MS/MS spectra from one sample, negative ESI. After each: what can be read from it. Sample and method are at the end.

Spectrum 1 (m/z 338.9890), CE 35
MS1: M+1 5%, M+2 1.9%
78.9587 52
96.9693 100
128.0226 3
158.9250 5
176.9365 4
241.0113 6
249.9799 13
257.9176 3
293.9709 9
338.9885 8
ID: Likely formula C6H14O12P2 ([M-H]-, ion C6H13O12P2-). It comes off at 7.1 min.
Candidates for C6H14O12P2 [M-H]-, with the chance of each: Fosfructose, O=P(O)(O)OCC1OC(O)(COP(=O)(O)O)C(O)C1O 30%; 1,6-di-O-phosphono-fructose, O=C(COP(=O)(O)O)C(O)C(O)C(O)COP(=O)(O)O 14%; Fructose 2,6-bisphosphate, O=P(O)(O)OCC1OC(CO)(OP(=O)(O)O)C(O)C1O 13%; something else 43%
Peaks: m/z 78.9587 O3P-; m/z 96.9693 H2O4P-; m/z 241.0113 C6H10O8P- loss of H3PO4; m/z 338.9885 C6H13O12P2- precursor

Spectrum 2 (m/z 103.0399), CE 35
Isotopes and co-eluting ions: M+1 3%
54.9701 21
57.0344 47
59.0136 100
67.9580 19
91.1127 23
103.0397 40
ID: Ion formula C4H7O3-; adduct and structure open. It comes off at 6.8 min.
Peaks: m/z 57.0344 C3H5O- loss of CH2O2; m/z 59.0136 C2H3O2- loss of C2H4O; m/z 103.0397 C4H7O3- precursor

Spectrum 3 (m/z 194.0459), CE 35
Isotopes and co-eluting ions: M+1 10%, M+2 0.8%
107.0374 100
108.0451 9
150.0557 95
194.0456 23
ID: Ion formula C9H8NO4-; adduct and structure open. It comes off at 7.0 min.
Peaks: m/z 107.0374 C6H5NO-•; m/z 108.0451 C6H6NO- loss of C3H2O3; m/z 150.0557 C8H8NO2- loss of CO2; m/z 194.0456 C9H8NO4- precursor

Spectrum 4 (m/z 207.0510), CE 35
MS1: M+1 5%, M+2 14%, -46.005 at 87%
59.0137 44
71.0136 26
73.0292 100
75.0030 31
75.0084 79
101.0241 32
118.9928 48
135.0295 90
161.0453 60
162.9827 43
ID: Ion formula C7H11O7-; adduct and structure open. It comes off at 7.2 min.
Peaks: m/z 59.0137 C2H3O2- loss of C5H8O5; m/z 71.0136 C3H3O2- loss of C4H8O5; m/z 73.0292 C3H5O2- loss of C4H6O5; m/z 75.0084 C2H3O3- loss of C5H8O4; m/z 101.0241 C4H5O3- loss of C3H6O4; m/z 135.0295 C4H7O5- loss of C3H4O2; m/z 161.0453 C6H9O5- loss of CH2O2

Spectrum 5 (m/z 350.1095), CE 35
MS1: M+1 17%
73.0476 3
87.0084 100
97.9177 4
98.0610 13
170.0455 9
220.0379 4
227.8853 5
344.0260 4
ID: Likely formula C13H21NO10 ([M-H]-, ion C13H20NO10-). It comes off at 6.8 min.
Candidates for C13H21NO10 [M-H]-, with the chance of each: N-Acetyl-9-O-acetylneuraminic acid, CC(=O)NC1C(O)CC(O)(C(=O)O)OC1C(O)C(O)COC(C)=O 49%; 7-O-Acetyl-N-acetylneuraminic acid, CC(=O)NC1C(O)CC(O)(C(=O)O)OC1C(OC(C)=O)C(O)CO 11%; CC(=O)NC1C(OC(C)=O)CC(O)(C(=O)O)OC1C(O)C(O)CO 6%; CC(=O)NC1C(O)CC(O)(C(=O)O)OC1C(O)C(CO)OC(C)=O 4%; something else 30%
Peaks: m/z 87.0084 C3H3O3-; m/z 98.0610 C5H8NO-; m/z 170.0455 C7H8NO4- loss of C6H12O6

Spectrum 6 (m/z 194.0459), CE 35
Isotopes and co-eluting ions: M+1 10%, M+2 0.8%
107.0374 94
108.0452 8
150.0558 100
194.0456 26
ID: Ion formula C9H8NO4-; adduct and structure open. Class: Benzene and substituted derivatives. It comes off at 6.9 min.
Peaks: m/z 107.0374 C6H5NO-•; m/z 108.0452 C6H6NO- loss of C3H2O3; m/z 150.0558 C8H8NO2- loss of CO2; m/z 194.0456 C9H8NO4- precursor

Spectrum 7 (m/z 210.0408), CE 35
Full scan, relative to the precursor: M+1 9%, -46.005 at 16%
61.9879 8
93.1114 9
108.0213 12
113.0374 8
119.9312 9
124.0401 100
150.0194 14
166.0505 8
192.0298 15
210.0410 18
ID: Ion formula C9H8NO5-; adduct and structure open. It comes off at 7.2 min.
Peaks: m/z 108.0213 C6H4O2-•; m/z 124.0401 C6H6NO2- loss of C3H2O3; m/z 150.0194 C7H4NO3- loss of C2H4O2; m/z 166.0505 C8H8NO3- loss of CO2; m/z 192.0298 C9H6NO4- loss of H2O; m/z 210.0410 C9H8NO5- precursor

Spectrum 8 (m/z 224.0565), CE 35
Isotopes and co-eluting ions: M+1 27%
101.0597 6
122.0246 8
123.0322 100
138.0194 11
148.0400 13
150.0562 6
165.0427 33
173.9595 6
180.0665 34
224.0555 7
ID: Likely formula C10H11NO5 ([M-H]-, ion C10H10NO5-). Class: Benzene and substituted derivatives. It comes off at 7.5 min.
Candidates for C10H11NO5 [M-H]-, with the chance of each: 3-acetamido-4-hydroxy-5-methoxybenzoic acid, COc1cc(C(=O)O)cc(NC(C)=O)c1O 14%; COc1c(O)cc(C(=O)O)cc1NC(C)=O (in silico) 7%; COc1cc(O)c(C(=O)O)cc1NC(C)=O (in silico) 3%; something else 76%
Peaks: m/z 122.0246 C6H4NO2- loss of C4H6O3; m/z 123.0322 C6H5NO2-•; m/z 138.0194 C6H4NO3- loss of C4H6O2; m/z 148.0400 C8H6NO2- loss of C2H4O3; m/z 150.0562 C8H8NO2- loss of C2H2O3; m/z 165.0427 C8H7NO3-•; m/z 180.0665 C9H10NO3- loss of CO2; m/z 224.0555 C10H10NO5- precursor

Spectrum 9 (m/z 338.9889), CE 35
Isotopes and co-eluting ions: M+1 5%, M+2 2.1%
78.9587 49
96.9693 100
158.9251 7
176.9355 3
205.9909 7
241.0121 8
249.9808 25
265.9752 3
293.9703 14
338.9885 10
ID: Likely formula C6H14O12P2 ([M-H]-, ion C6H13O12P2-). It comes off at 6.9 min.
Candidates for C6H14O12P2 [M-H]-, with the chance of each: Fosfructose, O=P(O)(O)OCC1OC(O)(COP(=O)(O)O)C(O)C1O 30%; 1,6-di-O-phosphono-fructose, O=C(COP(=O)(O)O)C(O)C(O)C(O)COP(=O)(O)O 14%; Fructose 2,6-bisphosphate, O=P(O)(O)OCC1OC(CO)(OP(=O)(O)O)C(O)C1O 13%; something else 43%
Peaks: m/z 78.9587 O3P-; m/z 96.9693 H2O4P-; m/z 241.0121 C6H10O8P- loss of H3PO4; m/z 338.9885 C6H13O12P2- precursor

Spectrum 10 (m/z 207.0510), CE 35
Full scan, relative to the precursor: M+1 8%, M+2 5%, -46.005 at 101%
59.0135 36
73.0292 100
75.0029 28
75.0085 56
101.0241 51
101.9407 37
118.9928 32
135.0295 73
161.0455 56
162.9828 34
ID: Ion formula C7H11O7-; adduct and structure open. It comes off at 6.9 min.
Peaks: m/z 59.0135 C2H3O2- loss of C5H8O5; m/z 73.0292 C3H5O2- loss of C4H6O5; m/z 75.0085 C2H3O3- loss of C5H8O4; m/z 101.0241 C4H5O3- loss of C3H6O4; m/z 135.0295 C4H7O5- loss of C3H4O2; m/z 161.0455 C6H9O5- loss of CH2O2

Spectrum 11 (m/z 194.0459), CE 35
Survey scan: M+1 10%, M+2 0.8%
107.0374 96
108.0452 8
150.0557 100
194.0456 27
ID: [M-H]- of C9H9NO4: N-Acetyl Mesalazine, CC(=O)Nc1ccc(O)c(C(=O)O)c1. Class: Benzene and substituted derivatives. It comes off at 7.1 min.
Candidates for C9H9NO4 [M-H]-, with the chance of each: N-Acetyl Mesalazine, CC(=O)Nc1ccc(O)c(C(=O)O)c1 96%; something else 4%
Peaks: m/z 107.0374 C6H5NO-•; m/z 108.0452 C6H6NO- loss of C3H2O3; m/z 150.0557 C8H8NO2- loss of CO2; m/z 194.0456 C9H8NO4- precursor

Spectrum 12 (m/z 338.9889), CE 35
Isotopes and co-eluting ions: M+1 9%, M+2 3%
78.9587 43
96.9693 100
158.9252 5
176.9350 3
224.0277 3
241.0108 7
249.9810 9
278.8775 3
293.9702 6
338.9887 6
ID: Likely formula C6H14O12P2 ([M-H]-, ion C6H13O12P2-). It comes off at 7.2 min.
Candidates for C6H14O12P2 [M-H]-, with the chance of each: Fosfructose, O=P(O)(O)OCC1OC(O)(COP(=O)(O)O)C(O)C1O 30%; 1,6-di-O-phosphono-fructose, O=C(COP(=O)(O)O)C(O)C(O)C(O)COP(=O)(O)O 14%; Fructose 2,6-bisphosphate, O=P(O)(O)OCC1OC(CO)(OP(=O)(O)O)C(O)C1O 13%; something else 43%
Peaks: m/z 78.9587 O3P-; m/z 96.9693 H2O4P-; m/z 241.0108 C6H10O8P- loss of H3PO4; m/z 338.9887 C6H13O12P2- precursor

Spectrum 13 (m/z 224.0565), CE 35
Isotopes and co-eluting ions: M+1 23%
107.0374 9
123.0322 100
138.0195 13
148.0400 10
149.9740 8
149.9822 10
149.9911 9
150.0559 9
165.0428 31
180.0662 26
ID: Likely formula C10H11NO5 ([M-H]-, ion C10H10NO5-). It comes off at 6.9 min.
Candidates for C10H11NO5 [M-H]-, with the chance of each: 3-acetamido-4-hydroxy-5-methoxybenzoic acid, COc1cc(C(=O)O)cc(NC(C)=O)c1O 10%; something else 90%
Peaks: m/z 123.0322 C6H5NO2-•; m/z 138.0195 C6H4NO3- loss of C4H6O2; m/z 148.0400 C8H6NO2- loss of C2H4O3; m/z 150.0559 C8H8NO2- loss of C2H2O3; m/z 165.0428 C8H7NO3-•; m/z 180.0662 C9H10NO3- loss of CO2

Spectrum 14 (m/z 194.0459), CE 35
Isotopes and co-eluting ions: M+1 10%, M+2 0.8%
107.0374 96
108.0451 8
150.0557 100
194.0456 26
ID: [M-H]- of C9H9NO4: N-Acetyl Mesalazine, CC(=O)Nc1ccc(O)c(C(=O)O)c1. Class: Benzene and substituted derivatives. It comes off at 6.9 min.
Candidates for C9H9NO4 [M-H]-, with the chance of each: N-Acetyl Mesalazine, CC(=O)Nc1ccc(O)c(C(=O)O)c1 96%; something else 4%
Peaks: m/z 107.0374 C6H5NO-•; m/z 108.0451 C6H6NO- loss of C3H2O3; m/z 150.0557 C8H8NO2- loss of CO2; m/z 194.0456 C9H8NO4- precursor

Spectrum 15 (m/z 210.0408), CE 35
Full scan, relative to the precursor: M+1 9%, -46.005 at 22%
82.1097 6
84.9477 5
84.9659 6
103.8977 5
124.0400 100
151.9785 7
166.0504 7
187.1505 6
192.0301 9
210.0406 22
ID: Ion formula C9H8NO5-; adduct and structure open. Class: Benzene and substituted derivatives. It comes off at 7.4 min.
Peaks: m/z 124.0400 C6H6NO2- loss of C3H2O3; m/z 166.0504 C8H8NO3- loss of CO2; m/z 192.0301 C9H6NO4- loss of H2O; m/z 210.0406 C9H8NO5- precursor

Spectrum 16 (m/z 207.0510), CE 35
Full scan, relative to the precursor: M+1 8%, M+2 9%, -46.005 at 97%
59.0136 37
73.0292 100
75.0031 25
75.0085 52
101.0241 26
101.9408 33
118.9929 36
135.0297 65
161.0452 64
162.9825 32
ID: Ion formula C7H11O7-; adduct and structure open. It comes off at 7.1 min.
Peaks: m/z 59.0136 C2H3O2- loss of C5H8O5; m/z 73.0292 C3H5O2- loss of C4H6O5; m/z 75.0085 C2H3O3- loss of C5H8O4; m/z 101.0241 C4H5O3- loss of C3H6O4; m/z 135.0297 C4H7O5- loss of C3H4O2; m/z 161.0452 C6H9O5- loss of CH2O2

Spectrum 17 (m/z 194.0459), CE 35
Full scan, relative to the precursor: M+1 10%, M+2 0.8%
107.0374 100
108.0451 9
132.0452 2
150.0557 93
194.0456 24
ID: [M-H]- of C9H9NO4: N-Acetyl Mesalazine, CC(=O)Nc1ccc(O)c(C(=O)O)c1. It comes off at 7.2 min.
Candidates for C9H9NO4 [M-H]-, with the chance of each: N-Acetyl Mesalazine, CC(=O)Nc1ccc(O)c(C(=O)O)c1 96%; something else 4%
Peaks: m/z 107.0374 C6H5NO-•; m/z 108.0451 C6H6NO- loss of C3H2O3; m/z 150.0557 C8H8NO2- loss of CO2; m/z 194.0456 C9H8NO4- precursor

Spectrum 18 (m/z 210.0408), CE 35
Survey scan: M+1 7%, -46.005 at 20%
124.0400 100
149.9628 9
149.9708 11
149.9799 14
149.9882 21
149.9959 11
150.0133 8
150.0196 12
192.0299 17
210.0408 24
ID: Ion formula C9H8NO5-; adduct and structure open. Class: Benzene and substituted derivatives. It comes off at 7.3 min.
Peaks: m/z 124.0400 C6H6NO2- loss of C3H2O3; m/z 150.0196 C7H4NO3- loss of C2H4O2; m/z 192.0299 C9H6NO4- loss of H2O; m/z 210.0408 C9H8NO5- precursor

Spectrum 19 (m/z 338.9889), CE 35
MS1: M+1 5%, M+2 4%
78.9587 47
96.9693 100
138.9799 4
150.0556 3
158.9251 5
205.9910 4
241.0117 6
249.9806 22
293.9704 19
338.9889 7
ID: Likely formula C6H14O12P2 ([M-H]-, ion C6H13O12P2-). It comes off at 6.8 min.
Candidates for C6H14O12P2 [M-H]-, with the chance of each: 1,6-di-O-phosphono-fructose, O=C(COP(=O)(O)O)C(O)C(O)C(O)COP(=O)(O)O 30%; Fructose 2,6-bisphosphate, O=P(O)(O)OCC1OC(CO)(OP(=O)(O)O)C(O)C1O 20%; Fosfructose, O=P(O)(O)OCC1OC(O)(COP(=O)(O)O)C(O)C1O 7%; O=P(O)(O)OCC1OC(O)C(O)C(OP(=O)(O)O)C1O 7%; O=P(O)(O)OCC1OC(O)(CO)C(OP(=O)(O)O)C1O 7%; something else 29%
Peaks: m/z 78.9587 O3P-; m/z 96.9693 H2O4P-; m/z 241.0117 C6H10O8P- loss of H3PO4; m/z 338.9889 C6H13O12P2- precursor

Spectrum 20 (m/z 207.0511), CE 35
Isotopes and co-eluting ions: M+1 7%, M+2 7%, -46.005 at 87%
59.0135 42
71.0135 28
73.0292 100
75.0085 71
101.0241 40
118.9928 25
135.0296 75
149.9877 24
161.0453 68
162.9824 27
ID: Ion formula C7H11O7-; adduct and structure open. It comes off at 7.4 min.
Peaks: m/z 59.0135 C2H3O2- loss of C5H8O5; m/z 71.0135 C3H3O2- loss of C4H8O5; m/z 73.0292 C3H5O2- loss of C4H6O5; m/z 75.0085 C2H3O3- loss of C5H8O4; m/z 101.0241 C4H5O3- loss of C3H6O4; m/z 135.0296 C4H7O5- loss of C3H4O2; m/z 161.0453 C6H9O5- loss of CH2O2

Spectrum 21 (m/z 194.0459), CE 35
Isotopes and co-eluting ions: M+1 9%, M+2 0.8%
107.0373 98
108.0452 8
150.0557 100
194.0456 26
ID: [M-H]- of C9H9NO4: N-Acetyl Mesalazine, CC(=O)Nc1ccc(O)c(C(=O)O)c1. It comes off at 7.3 min.
Candidates for C9H9NO4 [M-H]-, with the chance of each: N-Acetyl Mesalazine, CC(=O)Nc1ccc(O)c(C(=O)O)c1 96%; something else 4%
Peaks: m/z 107.0373 C6H5NO-•; m/z 108.0452 C6H6NO- loss of C3H2O3; m/z 150.0557 C8H8NO2- loss of CO2; m/z 194.0456 C9H8NO4- precursor

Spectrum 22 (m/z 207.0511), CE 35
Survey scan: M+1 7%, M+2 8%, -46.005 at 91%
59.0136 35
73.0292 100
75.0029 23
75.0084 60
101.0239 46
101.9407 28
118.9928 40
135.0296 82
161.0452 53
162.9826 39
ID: Ion formula C7H11O7-; adduct and structure open. It comes off at 7.3 min.
Peaks: m/z 59.0136 C2H3O2- loss of C5H8O5; m/z 73.0292 C3H5O2- loss of C4H6O5; m/z 75.0084 C2H3O3- loss of C5H8O4; m/z 101.0239 C4H5O3- loss of C3H6O4; m/z 135.0296 C4H7O5- loss of C3H4O2; m/z 161.0452 C6H9O5- loss of CH2O2

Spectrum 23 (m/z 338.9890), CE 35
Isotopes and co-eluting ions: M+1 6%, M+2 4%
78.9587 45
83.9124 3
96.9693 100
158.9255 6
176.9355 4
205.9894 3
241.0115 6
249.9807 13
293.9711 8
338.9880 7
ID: Likely formula C6H14O12P2 ([M-H]-, ion C6H13O12P2-). It comes off at 7.3 min.
Candidates for C6H14O12P2 [M-H]-, with the chance of each: Fosfructose, O=P(O)(O)OCC1OC(O)(COP(=O)(O)O)C(O)C1O 30%; 1,6-di-O-phosphono-fructose, O=C(COP(=O)(O)O)C(O)C(O)C(O)COP(=O)(O)O 14%; Fructose 2,6-bisphosphate, O=P(O)(O)OCC1OC(CO)(OP(=O)(O)O)C(O)C1O 13%; something else 43%
Peaks: m/z 78.9587 O3P-; m/z 96.9693 H2O4P-; m/z 241.0115 C6H10O8P- loss of H3PO4; m/z 338.9880 C6H13O12P2- precursor

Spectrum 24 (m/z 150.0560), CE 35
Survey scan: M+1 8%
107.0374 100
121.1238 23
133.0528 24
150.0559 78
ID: Likely formula C8H9NO2 ([M-H]-, ion C8H8NO2-). It comes off at 7.2 min.
Candidates for C8H9NO2 [M-H]-, with the chance of each: Acetaminophen, CC(=O)Nc1ccc(O)cc1 41%; something else 59%
Peaks: m/z 107.0374 C6H5NO-•; m/z 133.0528 C8H7NO-•; m/z 150.0559 C8H8NO2- precursor

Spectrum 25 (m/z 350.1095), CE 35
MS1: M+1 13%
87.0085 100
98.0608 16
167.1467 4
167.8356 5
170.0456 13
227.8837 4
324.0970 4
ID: Likely formula C13H21NO10 ([M-H]-, ion C13H20NO10-). It comes off at 7.4 min.
Candidates for C13H21NO10 [M-H]-, with the chance of each: N-Acetyl-9-O-acetylneuraminic acid, CC(=O)NC1C(O)CC(O)(C(=O)O)OC1C(O)C(O)COC(C)=O 49%; 7-O-Acetyl-N-acetylneuraminic acid, CC(=O)NC1C(O)CC(O)(C(=O)O)OC1C(OC(C)=O)C(O)CO 11%; CC(=O)NC1C(OC(C)=O)CC(O)(C(=O)O)OC1C(O)C(O)CO 6%; CC(=O)NC1C(O)CC(O)(C(=O)O)OC1C(O)C(CO)OC(C)=O 4%; something else 30%
Peaks: m/z 87.0085 C3H3O3-; m/z 98.0608 C5H8NO-; m/z 170.0456 C7H8NO4- loss of C6H12O6

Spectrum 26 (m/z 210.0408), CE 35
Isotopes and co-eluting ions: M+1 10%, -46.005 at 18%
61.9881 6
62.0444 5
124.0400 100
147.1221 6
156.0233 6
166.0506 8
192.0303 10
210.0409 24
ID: Ion formula C9H8NO5-; adduct and structure open. It comes off at 7.1 min.
Peaks: m/z 124.0400 C6H6NO2- loss of C3H2O3; m/z 166.0506 C8H8NO3- loss of CO2; m/z 192.0303 C9H6NO4- loss of H2O; m/z 210.0409 C9H8NO5- precursor

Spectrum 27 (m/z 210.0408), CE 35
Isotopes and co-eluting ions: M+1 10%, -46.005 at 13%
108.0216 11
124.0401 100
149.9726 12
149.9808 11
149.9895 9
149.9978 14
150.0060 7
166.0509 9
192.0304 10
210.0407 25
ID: Ion formula C9H8NO5-; adduct and structure open. It comes off at 7.1 min.
Peaks: m/z 108.0216 C6H4O2-•; m/z 124.0401 C6H6NO2- loss of C3H2O3; m/z 166.0509 C8H8NO3- loss of CO2; m/z 192.0304 C9H6NO4- loss of H2O; m/z 210.0407 C9H8NO5- precursor

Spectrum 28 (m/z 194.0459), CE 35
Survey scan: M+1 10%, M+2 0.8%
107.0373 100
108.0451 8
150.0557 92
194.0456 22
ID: [M-H]- of C9H9NO4: N-Acetyl Mesalazine, CC(=O)Nc1ccc(O)c(C(=O)O)c1. It comes off at 7.4 min.
Candidates for C9H9NO4 [M-H]-, with the chance of each: N-Acetyl Mesalazine, CC(=O)Nc1ccc(O)c(C(=O)O)c1 96%; something else 4%
Peaks: m/z 107.0373 C6H5NO-•; m/z 108.0451 C6H6NO- loss of C3H2O3; m/z 150.0557 C8H8NO2- loss of CO2; m/z 194.0456 C9H8NO4- precursor

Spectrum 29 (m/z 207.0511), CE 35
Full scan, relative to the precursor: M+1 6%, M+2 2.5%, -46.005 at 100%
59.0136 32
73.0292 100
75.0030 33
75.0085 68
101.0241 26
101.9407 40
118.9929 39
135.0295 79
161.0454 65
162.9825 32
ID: Ion formula C7H11O7-; adduct and structure open. It comes off at 7.0 min.
Peaks: m/z 59.0136 C2H3O2- loss of C5H8O5; m/z 73.0292 C3H5O2- loss of C4H6O5; m/z 75.0085 C2H3O3- loss of C5H8O4; m/z 101.0241 C4H5O3- loss of C3H6O4; m/z 135.0295 C4H7O5- loss of C3H4O2; m/z 161.0454 C6H9O5- loss of CH2O2

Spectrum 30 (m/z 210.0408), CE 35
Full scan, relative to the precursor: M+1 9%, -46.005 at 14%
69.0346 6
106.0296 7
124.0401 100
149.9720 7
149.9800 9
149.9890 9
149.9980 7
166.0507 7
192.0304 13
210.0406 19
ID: Ion formula C9H8NO5-; adduct and structure open. It comes off at 7.0 min.
Peaks: m/z 69.0346 C4H5O- loss of C5H3NO4; m/z 106.0296 C6H4NO- loss of C3H4O4; m/z 124.0401 C6H6NO2- loss of C3H2O3; m/z 166.0507 C8H8NO3- loss of CO2; m/z 192.0304 C9H6NO4- loss of H2O; m/z 210.0406 C9H8NO5- precursor

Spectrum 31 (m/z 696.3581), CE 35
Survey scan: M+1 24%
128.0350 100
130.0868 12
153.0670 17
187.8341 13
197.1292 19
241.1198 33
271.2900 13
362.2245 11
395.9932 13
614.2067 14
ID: Likely formula C31H51N7O11 ([M-H]-, ion C31H50N7O11-). Class: Polypeptides. It comes off at 7.4 min.
Peaks: m/z 128.0350 C5H6NO3-; m/z 130.0868 C6H12NO2-; m/z 153.0670 C7H9N2O2-; m/z 197.1292 C10H17N2O2-; m/z 362.2245 C25H30O2-•

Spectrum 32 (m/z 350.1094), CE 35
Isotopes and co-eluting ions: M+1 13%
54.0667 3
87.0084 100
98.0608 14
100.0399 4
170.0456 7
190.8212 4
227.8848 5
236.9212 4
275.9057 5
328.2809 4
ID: Likely formula C13H21NO10 ([M-H]-, ion C13H20NO10-). It comes off at 7.4 min.
Candidates for C13H21NO10 [M-H]-, with the chance of each: N-Acetyl-9-O-acetylneuraminic acid, CC(=O)NC1C(O)CC(O)(C(=O)O)OC1C(O)C(O)COC(C)=O 49%; 7-O-Acetyl-N-acetylneuraminic acid, CC(=O)NC1C(O)CC(O)(C(=O)O)OC1C(OC(C)=O)C(O)CO 11%; CC(=O)NC1C(OC(C)=O)CC(O)(C(=O)O)OC1C(O)C(O)CO 6%; CC(=O)NC1C(O)CC(O)(C(=O)O)OC1C(O)C(CO)OC(C)=O 4%; something else 30%
Peaks: m/z 87.0084 C3H3O3-; m/z 98.0608 C5H8NO-; m/z 170.0456 C7H8NO4- loss of C6H12O6

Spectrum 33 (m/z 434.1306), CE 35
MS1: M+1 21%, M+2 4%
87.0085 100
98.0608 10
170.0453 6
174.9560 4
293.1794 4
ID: Ion formula probably C17H24NO12-. It comes off at 7.0 min.
Candidates for C17H25NO12 [M-H]-, with the chance of each: CC(=O)NC1C(O)CC(O)(C(=O)O)OC1C(OC(C)=O)C(COC(C)=O)OC(C)=O 33%; something else 67%
Peaks: m/z 87.0085 C3H3O3-; m/z 98.0608 C5H8NO-; m/z 170.0453 C7H8NO4-

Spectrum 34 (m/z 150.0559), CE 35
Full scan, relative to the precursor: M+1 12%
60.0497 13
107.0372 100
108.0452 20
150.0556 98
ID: Likely formula C8H9NO2 ([M-H]-, ion C8H8NO2-). It comes off at 7.0 min.
Candidates for C8H9NO2 [M-H]-, with the chance of each: Acetaminophen, CC(=O)Nc1ccc(O)cc1 41%; 2-Acetamidophenol, CC(=O)Nc1ccccc1O 14%; something else 45%
Peaks: m/z 107.0372 C6H5NO-•; m/z 108.0452 C6H6NO- loss of C2H2O; m/z 150.0556 C8H8NO2- precursor

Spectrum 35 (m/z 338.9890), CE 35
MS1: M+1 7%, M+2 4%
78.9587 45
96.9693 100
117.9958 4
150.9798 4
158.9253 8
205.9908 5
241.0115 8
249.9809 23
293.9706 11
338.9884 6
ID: Likely formula C6H14O12P2 ([M-H]-, ion C6H13O12P2-). It comes off at 7.0 min.
Candidates for C6H14O12P2 [M-H]-, with the chance of each: Fosfructose, O=P(O)(O)OCC1OC(O)(COP(=O)(O)O)C(O)C1O 30%; 1,6-di-O-phosphono-fructose, O=C(COP(=O)(O)O)C(O)C(O)C(O)COP(=O)(O)O 14%; Fructose 2,6-bisphosphate, O=P(O)(O)OCC1OC(CO)(OP(=O)(O)O)C(O)C1O 13%; something else 43%
Peaks: m/z 78.9587 O3P-; m/z 96.9693 H2O4P-; m/z 150.9798 C3H4O5P- loss of C3H9O7P; m/z 241.0115 C6H10O8P- loss of H3PO4; m/z 338.9884 C6H13O12P2- precursor

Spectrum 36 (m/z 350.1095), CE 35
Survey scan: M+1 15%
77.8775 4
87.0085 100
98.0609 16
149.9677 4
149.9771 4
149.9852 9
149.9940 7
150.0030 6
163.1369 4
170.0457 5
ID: Likely formula C13H21NO10 ([M-H]-, ion C13H20NO10-). Class: Organooxygen compounds. It comes off at 6.9 min.
Candidates for C13H21NO10 [M-H]-, with the chance of each: N-Acetyl-9-O-acetylneuraminic acid, CC(=O)NC1C(O)CC(O)(C(=O)O)OC1C(O)C(O)COC(C)=O 49%; 7-O-Acetyl-N-acetylneuraminic acid, CC(=O)NC1C(O)CC(O)(C(=O)O)OC1C(OC(C)=O)C(O)CO 14%; CC(=O)NC1C(O)CC(O)(C(=O)O)OC1C(O)C(CO)OC(C)=O 5%; CC(=O)NC1C(OC(C)=O)CC(O)(C(=O)O)OC1C(O)C(O)CO 4%; something else 28%
Peaks: m/z 87.0085 C3H3O3-; m/z 98.0609 C5H8NO-; m/z 149.9677 C2NO7-; m/z 170.0457 C7H8NO4- loss of C6H12O6

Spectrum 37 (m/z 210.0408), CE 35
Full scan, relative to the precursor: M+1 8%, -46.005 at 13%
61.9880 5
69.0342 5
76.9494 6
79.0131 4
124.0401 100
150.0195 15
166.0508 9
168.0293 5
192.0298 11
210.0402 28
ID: Ion formula C9H8NO5-; adduct and structure open. It comes off at 6.9 min.
Peaks: m/z 69.0342 C4H5O- loss of C5H3NO4; m/z 124.0401 C6H6NO2- loss of C3H2O3; m/z 150.0195 C7H4NO3- loss of C2H4O2; m/z 166.0508 C8H8NO3- loss of CO2; m/z 168.0293 C7H6NO4- loss of C2H2O; m/z 192.0298 C9H6NO4- loss of H2O; m/z 210.0402 C9H8NO5- precursor

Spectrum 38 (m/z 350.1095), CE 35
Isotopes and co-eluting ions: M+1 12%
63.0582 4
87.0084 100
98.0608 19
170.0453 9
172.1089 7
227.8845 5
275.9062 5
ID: Likely formula C13H21NO10 ([M-H]-, ion C13H20NO10-). Class: Organooxygen compounds. It comes off at 7.2 min.
Candidates for C13H21NO10 [M-H]-, with the chance of each: N-Acetyl-9-O-acetylneuraminic acid, CC(=O)NC1C(O)CC(O)(C(=O)O)OC1C(O)C(O)COC(C)=O 49%; 7-O-Acetyl-N-acetylneuraminic acid, CC(=O)NC1C(O)CC(O)(C(=O)O)OC1C(OC(C)=O)C(O)CO 11%; CC(=O)NC1C(OC(C)=O)CC(O)(C(=O)O)OC1C(O)C(O)CO 6%; CC(=O)NC1C(O)CC(O)(C(=O)O)OC1C(O)C(CO)OC(C)=O 4%; something else 30%
Peaks: m/z 87.0084 C3H3O3-; m/z 98.0608 C5H8NO-; m/z 170.0453 C7H8NO4- loss of C6H12O6

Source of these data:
Organism: Homo sapiens
Acquired on: Thermo Fusion Tribrid Orbitrap
Preparation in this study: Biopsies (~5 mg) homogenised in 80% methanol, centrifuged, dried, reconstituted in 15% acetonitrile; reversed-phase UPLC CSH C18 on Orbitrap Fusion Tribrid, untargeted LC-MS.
Sample metadata: clinical group: ulcerative colitis; treatment: before FMT-AID; material: colon biopsy; factor: Pre-FMT; chromatography: Reversed phase; ACQUITY UPLC CSH C18 (100 x 1 mm, 1.7 um)
Title: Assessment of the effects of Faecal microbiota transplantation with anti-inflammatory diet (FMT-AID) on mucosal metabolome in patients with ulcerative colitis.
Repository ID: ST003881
